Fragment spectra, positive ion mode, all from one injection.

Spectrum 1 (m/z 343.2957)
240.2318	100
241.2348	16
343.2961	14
Ion formula C19H39N2O3+; adduct and structure open. Likely class: Carboxylic acids and derivatives. Confidence 1.00. tR 283 s.
Peaks:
240.2318 C15H30NO+ (loss of C4H9NO2)
343.2961 C19H39N2O3+ precursor

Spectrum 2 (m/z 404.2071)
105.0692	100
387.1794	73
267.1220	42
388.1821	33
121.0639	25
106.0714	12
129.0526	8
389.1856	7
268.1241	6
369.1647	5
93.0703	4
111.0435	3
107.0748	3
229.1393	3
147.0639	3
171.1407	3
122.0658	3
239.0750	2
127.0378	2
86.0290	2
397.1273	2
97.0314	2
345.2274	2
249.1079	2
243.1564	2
Likely formula C22H26O6 ([M+NH4]+, ion C22H30NO6+). Confidence 0.95. tR 289 s.
Ranked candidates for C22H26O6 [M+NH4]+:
0.47 Cc1ccc(C2OC3COC(c4ccc(C)cc4)OC3C(C(O)CO)O2)cc1
0.06 Cc1cccc(C2OC3COC(c4cccc(C)c4)OC3C(C(O)CO)O2)c1
0.05 Cc1ccccc1C1OC2COC(c3ccccc3C)OC2C(C(O)CO)O1
0.04 Cc1ccc(C2OCC(C3OC(c4ccc(C)cc4)OC3C(O)CO)O2)cc1
0.38 not listed
Peaks:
93.0703 C7H9+
105.0692 C8H9+
121.0639 C8H9O+
267.1220 C14H19O5+ (loss of C8H11NO)
387.1794 C22H27O6+ (loss of NH3)

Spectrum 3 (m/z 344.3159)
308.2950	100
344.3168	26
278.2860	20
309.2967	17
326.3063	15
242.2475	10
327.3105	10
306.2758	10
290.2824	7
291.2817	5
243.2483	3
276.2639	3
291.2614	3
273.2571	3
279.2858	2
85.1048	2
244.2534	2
Likely formula C20H41NO3 ([M+H]+, ion C20H42NO3+). Confidence 0.95. tR 323 s.
Peaks:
242.2475 C15H32NO+ (loss of C5H10O2)
278.2860 C19H36N+ (loss of CH6O3)
290.2824 C20H36N+ (loss of 3 H2O)
308.2950 C20H38NO+ (loss of 2 H2O)
326.3063 C20H40NO2+ (loss of H2O)
344.3168 C20H42NO3+ precursor

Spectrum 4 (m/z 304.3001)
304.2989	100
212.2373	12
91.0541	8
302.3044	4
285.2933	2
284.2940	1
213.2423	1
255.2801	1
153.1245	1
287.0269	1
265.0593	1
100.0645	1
[M]+ of C21H38N: Benzododecinium, CCCCCCCCCCCC[N+](C)(C)Cc1ccccc1, or an isomer much like it. Likely class: Benzene and substituted derivatives. Confidence 0.98. tR 337 s.
Ranked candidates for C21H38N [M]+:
0.98 Benzododecinium, CCCCCCCCCCCC[N+](C)(C)Cc1ccccc1
0.02 not listed
Peaks:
91.0541 C7H7+
212.2373 C14H30N+ (loss of C7H8)
304.2989 C21H38N+ precursor

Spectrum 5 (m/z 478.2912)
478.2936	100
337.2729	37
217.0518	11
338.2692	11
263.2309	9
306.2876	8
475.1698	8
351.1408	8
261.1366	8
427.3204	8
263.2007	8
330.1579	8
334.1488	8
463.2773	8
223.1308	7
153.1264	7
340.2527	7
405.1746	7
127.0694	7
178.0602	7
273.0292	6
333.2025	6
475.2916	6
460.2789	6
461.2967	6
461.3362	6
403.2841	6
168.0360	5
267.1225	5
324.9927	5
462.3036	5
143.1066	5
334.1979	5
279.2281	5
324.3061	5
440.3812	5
Fragments are those of a lysophosphatidylethanolamine. Mass fits LPE 18:2, C23H44NO7P, as [M+H]+. tR 341 s.
Peaks:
143.1066 C8H15O2+
153.1264 C10H17O+
261.1366 C15H19NO3+•
263.2007 C17H27O2+
330.1579 C16H27O5P+•
337.2729 C21H37O3+ (loss of C2H8NO4P)
338.2692 C20H36NO3+ (loss of C3H9O4P)
460.2789 C23H43NO6P+ (loss of H2O)
478.2936 C23H45NO7P+ precursor

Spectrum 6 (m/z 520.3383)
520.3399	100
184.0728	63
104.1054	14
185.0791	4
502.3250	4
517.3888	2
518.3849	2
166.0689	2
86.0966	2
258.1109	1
[M+H]+ of LPC 18:2, C26H50NO7P (rule-based lipid annotation). tR 343 s.
Peaks:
184.0728 C5H15NO4P+
502.3250 C26H49NO6P+ (loss of H2O)
520.3399 C26H51NO7P+ precursor

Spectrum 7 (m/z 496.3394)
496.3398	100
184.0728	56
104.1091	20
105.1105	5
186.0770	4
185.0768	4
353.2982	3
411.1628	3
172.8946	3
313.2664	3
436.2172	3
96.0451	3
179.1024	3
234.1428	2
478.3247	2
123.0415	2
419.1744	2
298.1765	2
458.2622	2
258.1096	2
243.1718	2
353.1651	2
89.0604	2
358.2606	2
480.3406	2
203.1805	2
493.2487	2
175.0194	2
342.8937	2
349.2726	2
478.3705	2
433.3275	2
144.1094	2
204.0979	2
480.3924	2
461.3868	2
Ion formula C24H51NO7P+; adduct and structure open. Likely class: Glycerophospholipids. Confidence 1.00. tR 354 s.
Peaks:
96.0451 C5H6NO+
184.0728 C5H15NO4P+
298.1765 C12H29NO5P+ (loss of C12H22O2)
496.3398 C24H51NO7P+ precursor

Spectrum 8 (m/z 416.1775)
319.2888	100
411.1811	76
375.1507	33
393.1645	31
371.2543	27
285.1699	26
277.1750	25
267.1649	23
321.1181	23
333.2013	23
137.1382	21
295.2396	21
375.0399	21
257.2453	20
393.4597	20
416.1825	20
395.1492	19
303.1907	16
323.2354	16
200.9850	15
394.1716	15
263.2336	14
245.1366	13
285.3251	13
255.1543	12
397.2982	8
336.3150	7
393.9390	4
Not annotated. tR 361 s.

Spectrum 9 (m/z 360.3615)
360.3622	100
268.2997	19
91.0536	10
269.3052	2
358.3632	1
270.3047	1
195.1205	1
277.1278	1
[M]+ of C25H46N: Cetalkonium, CCCCCCCCCCCCCCCC[N+](C)(C)Cc1ccccc1, or an isomer much like it. Likely class: Benzene and substituted derivatives. Confidence 0.97. tR 398 s.
Ranked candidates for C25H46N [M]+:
0.97 Cetalkonium, CCCCCCCCCCCCCCCC[N+](C)(C)Cc1ccccc1
0.03 not listed
Peaks:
91.0536 C7H7+
268.2997 C18H38N+ (loss of C7H8)
360.3622 C25H46N+ precursor

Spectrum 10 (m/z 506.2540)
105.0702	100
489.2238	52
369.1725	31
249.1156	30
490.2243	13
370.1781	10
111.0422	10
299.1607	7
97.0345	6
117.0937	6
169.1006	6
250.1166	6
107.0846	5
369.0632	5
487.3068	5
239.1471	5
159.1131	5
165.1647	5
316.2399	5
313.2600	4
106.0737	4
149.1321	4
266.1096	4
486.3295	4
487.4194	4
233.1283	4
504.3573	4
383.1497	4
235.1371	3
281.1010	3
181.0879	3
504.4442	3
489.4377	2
Ion formula C30H36NO6+; adduct and structure open. Confidence 0.93. tR 412 s.
Peaks:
105.0702 C8H9+
107.0846 C8H11+
165.1647 C12H21+
169.1006 C13H13+
239.1471 C10H23O6+
249.1156 C17H15NO+•
369.1725 C25H23NO2+•
489.2238 C30H33O6+ (loss of NH3)

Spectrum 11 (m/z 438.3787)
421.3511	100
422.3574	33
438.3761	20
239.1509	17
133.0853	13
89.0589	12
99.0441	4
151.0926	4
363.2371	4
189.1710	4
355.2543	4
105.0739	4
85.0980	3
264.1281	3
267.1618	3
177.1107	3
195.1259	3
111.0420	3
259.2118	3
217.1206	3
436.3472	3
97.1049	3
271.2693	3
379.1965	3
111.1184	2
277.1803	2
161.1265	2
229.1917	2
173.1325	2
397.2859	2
Likely formula C23H48O6 ([M+NH4]+, ion C23H52NO6+). Likely class: Organooxygen compounds. Confidence 0.93. tR 416 s.
Ranked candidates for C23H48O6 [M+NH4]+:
0.37 2-[2-[2-[2-(2-tridecoxyethoxy)ethoxy]ethoxy]ethoxy]ethanol, CCCCCCCCCCCCCOCCOCCOCCOCCOCCO
0.03 CCCCCCCCCCC(C)COCCOCCOCCOCCOCCO (in silico)
0.60 not listed
Peaks:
99.0441 C5H7O2+
421.3511 C23H49O6+ (loss of NH3)
438.3761 C23H52NO6+ precursor

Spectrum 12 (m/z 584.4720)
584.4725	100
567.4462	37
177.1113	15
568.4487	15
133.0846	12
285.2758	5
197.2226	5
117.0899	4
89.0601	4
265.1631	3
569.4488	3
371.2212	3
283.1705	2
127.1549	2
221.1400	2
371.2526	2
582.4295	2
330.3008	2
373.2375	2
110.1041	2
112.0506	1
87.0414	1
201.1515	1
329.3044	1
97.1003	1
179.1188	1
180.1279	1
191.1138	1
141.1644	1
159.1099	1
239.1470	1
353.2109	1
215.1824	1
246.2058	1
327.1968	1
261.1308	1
Likely formula C30H62O9 ([M+NH4]+, ion C30H66NO9+). Likely class: Organooxygen compounds. Confidence 0.91. tR 431 s.
Ranked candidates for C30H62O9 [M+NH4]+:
0.51 CCCCCCCCCCCCCCOCCOCCOCCOCCOCCOCCOCCOCCO
0.49 not listed
Peaks:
89.0601 C4H9O2+
117.0899 C6H13O2+
133.0846 C6H13O3+
177.1113 C8H17O4+
265.1631 C12H25O6+
567.4462 C30H63O9+ (loss of NH3)
584.4725 C30H66NO9+ precursor

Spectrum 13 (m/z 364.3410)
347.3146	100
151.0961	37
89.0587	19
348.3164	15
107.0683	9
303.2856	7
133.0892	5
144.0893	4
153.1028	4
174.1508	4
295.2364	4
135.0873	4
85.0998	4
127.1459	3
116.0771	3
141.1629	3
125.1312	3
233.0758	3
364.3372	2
Ion formula C20H46NO4+; adduct and structure open. This ion alone may not settle the call. Confidence 0.91. tR 438 s.
Peaks:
151.0961 C6H15O4+
347.3146 C20H43O4+ (loss of NH3)

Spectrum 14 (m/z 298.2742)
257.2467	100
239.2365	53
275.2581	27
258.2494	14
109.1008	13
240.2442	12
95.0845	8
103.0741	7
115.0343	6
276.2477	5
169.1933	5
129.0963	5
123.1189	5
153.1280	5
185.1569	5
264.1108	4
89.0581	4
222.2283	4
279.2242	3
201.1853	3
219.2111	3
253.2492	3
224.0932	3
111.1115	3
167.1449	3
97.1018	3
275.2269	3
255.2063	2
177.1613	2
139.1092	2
Ion formula C18H36NO2+; adduct and structure open. Possibly formed in the source. Confidence 0.95. tR 451 s.
Peaks:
95.0845 C7H11+
103.0741 C5H11O2+ (loss of C13H25N)
109.1008 C8H13+ (loss of C10H23NO2)
153.1280 C10H17O+ (loss of C8H19NO)
239.2365 C16H31O+ (loss of C2H5NO)
257.2467 C16H33O2+ (loss of C2H3N)

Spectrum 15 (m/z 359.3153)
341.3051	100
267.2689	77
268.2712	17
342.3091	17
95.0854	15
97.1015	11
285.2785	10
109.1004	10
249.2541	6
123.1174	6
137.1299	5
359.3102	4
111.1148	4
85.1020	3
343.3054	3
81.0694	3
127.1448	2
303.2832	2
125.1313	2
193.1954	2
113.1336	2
Ion formula C21H43O4+; adduct and structure open. Likely class: Glycerolipids. Confidence 1.00. tR 462 s.
Peaks:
95.0854 C7H11+
97.1015 C7H13+
109.1004 C8H13+
123.1174 C9H15+
267.2689 C18H35O+ (loss of C3H8O3)
285.2785 C18H37O2+ (loss of C3H6O2)
341.3051 C21H41O3+ (loss of H2O)

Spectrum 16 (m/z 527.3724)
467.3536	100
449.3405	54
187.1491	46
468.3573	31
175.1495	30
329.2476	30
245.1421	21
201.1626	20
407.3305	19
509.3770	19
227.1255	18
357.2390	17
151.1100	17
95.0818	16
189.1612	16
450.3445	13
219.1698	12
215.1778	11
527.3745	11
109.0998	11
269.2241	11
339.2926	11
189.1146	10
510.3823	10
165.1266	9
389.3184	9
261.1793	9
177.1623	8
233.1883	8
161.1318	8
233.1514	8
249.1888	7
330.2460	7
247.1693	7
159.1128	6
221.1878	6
Ion formula C33H51O5+; adduct and structure open. Confidence 0.99. tR 466 s.
Ranked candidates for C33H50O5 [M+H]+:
0.06 COC(=O)C12CCC3(C)C(=CCC4C5(C)CCC(=O)C(C)(C)C5CCC43C)C1CC(C)(C)C(OC(C)=O)C2
0.05 COC(=O)C12CCC(C)=C(C=CC34OC3(C)CCC3C(C)(C)C(OC(C)=O)CCC34C)C1CC(C)(C)CC2
0.89 not listed
Peaks:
109.0998 C8H13+
161.1318 C12H17+
165.1266 C11H17O+
177.1623 C13H21+
187.1491 C14H19+
201.1626 C15H21+
215.1778 C16H23+
233.1883 C16H25O+
247.1693 C16H23O2+
269.2241 C20H29+
329.2476 C22H33O2+ (loss of C11H18O3)
389.3184 C29H41+ (loss of C4H10O5)
407.3305 C29H43O+ (loss of C4H8O4)
449.3405 C31H45O2+ (loss of C2H6O3)
467.3536 C31H47O3+ (loss of C2H4O2)
527.3745 C33H51O5+ precursor

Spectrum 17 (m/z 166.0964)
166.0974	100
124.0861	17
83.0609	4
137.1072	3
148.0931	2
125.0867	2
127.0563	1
Likely formula C8H11N3O ([M+H]+, ion C8H12N3O+). Confidence 0.96. tR 509 s.
Peaks:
83.0609 C4H7N2+ (loss of C4H5NO)
124.0861 C6H10N3+ (loss of C2H2O)
166.0974 C8H12N3O+ precursor

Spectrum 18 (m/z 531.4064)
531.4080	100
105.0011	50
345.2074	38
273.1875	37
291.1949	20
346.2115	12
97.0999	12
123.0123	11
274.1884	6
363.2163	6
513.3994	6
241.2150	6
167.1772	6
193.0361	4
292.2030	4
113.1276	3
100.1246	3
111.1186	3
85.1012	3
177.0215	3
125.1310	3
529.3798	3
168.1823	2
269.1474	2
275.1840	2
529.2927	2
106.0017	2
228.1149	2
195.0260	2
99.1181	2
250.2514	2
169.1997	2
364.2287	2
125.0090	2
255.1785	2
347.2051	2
[M+H]+ of C30H58O5S; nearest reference CCCCCCCCCCCCOC(=O)CCSCCC(=O)OCCCCCCC(O)CCCCC, or a close isomer. Branching and double-bond position are not determined by this spectrum. (Carboxylic acids and derivatives). tR 534 s.
Peaks:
85.1012 C6H13+
97.0999 C7H13+
105.0011 C3H5O2S+
177.0215 C6H9O4S+
241.2150 C15H29O2+
273.1875 C15H29O2S+
291.1949 C18H27O3+
345.2074 C18H33O4S+ (loss of C12H26O)
531.4080 C30H59O5S+ precursor

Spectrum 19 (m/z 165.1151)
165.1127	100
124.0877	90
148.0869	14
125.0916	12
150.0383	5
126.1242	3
Ion formula C8H13N4+; adduct and structure open. Confidence 0.91. tR 546 s.
Peaks:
124.0877 C6H10N3+ (loss of C2H3N)
148.0869 C8H10N3+ (loss of NH3)
165.1127 C8H13N4+ precursor

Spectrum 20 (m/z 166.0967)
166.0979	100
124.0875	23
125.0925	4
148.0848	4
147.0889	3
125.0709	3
Likely formula C8H11N3O ([M+H]+, ion C8H12N3O+). Likely class: Organonitrogen compounds. Confidence 0.99. tR 575 s.
Ranked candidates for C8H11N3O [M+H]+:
0.05 N-(4,6-dimethylpyrimidin-2-yl)acetamide, CC(=O)Nc1nc(C)cc(C)n1
0.05 N-(2,5-dimethylpyrimidin-4-yl)acetamide, CC(=O)Nc1nc(C)ncc1C (in silico)
0.90 not listed
Peaks:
124.0875 C6H10N3+ (loss of C2H2O)
125.0709 C6H9N2O+ (loss of C2H3N)
166.0979 C8H12N3O+ precursor

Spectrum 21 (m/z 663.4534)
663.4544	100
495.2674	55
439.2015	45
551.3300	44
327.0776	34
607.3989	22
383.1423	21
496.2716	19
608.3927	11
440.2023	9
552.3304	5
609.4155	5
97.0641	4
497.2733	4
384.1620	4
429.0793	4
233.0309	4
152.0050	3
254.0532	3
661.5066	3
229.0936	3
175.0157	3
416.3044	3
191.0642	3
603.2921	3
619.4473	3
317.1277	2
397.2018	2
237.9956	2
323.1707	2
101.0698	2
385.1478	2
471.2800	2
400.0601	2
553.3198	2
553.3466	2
C42H63O4P, [M+H]+: Tris(2,4-di-tert-butylphenyl)phosphate or an isomer (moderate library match). CC(C)(C)c1ccc(OP(=O)(Oc2ccc(C(C)(C)C)cc2C(C)(C)C)Oc2ccc(C(C)(C)C)cc2C(C)(C)C)c(C(C)(C)C)c1. Compound class: Organic acids and derivatives / Organic phosphoric acids and derivatives. tR 589 s.
Peaks:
383.1423 C22H24O4P+
439.2015 C26H32O4P+
495.2674 C30H40O4P+ (loss of C12H24)
551.3300 C34H48O4P+ (loss of C8H16)
663.4544 C42H64O4P+ precursor

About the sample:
Sample origin: Homo sapiens
Mass spectrometer: maXis
Study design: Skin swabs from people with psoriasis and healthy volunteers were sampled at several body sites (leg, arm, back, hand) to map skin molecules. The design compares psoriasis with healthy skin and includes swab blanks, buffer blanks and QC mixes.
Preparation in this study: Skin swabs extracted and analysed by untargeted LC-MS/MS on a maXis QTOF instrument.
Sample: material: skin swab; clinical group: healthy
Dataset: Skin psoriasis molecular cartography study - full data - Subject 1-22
Tags: Skin, Psoriasis
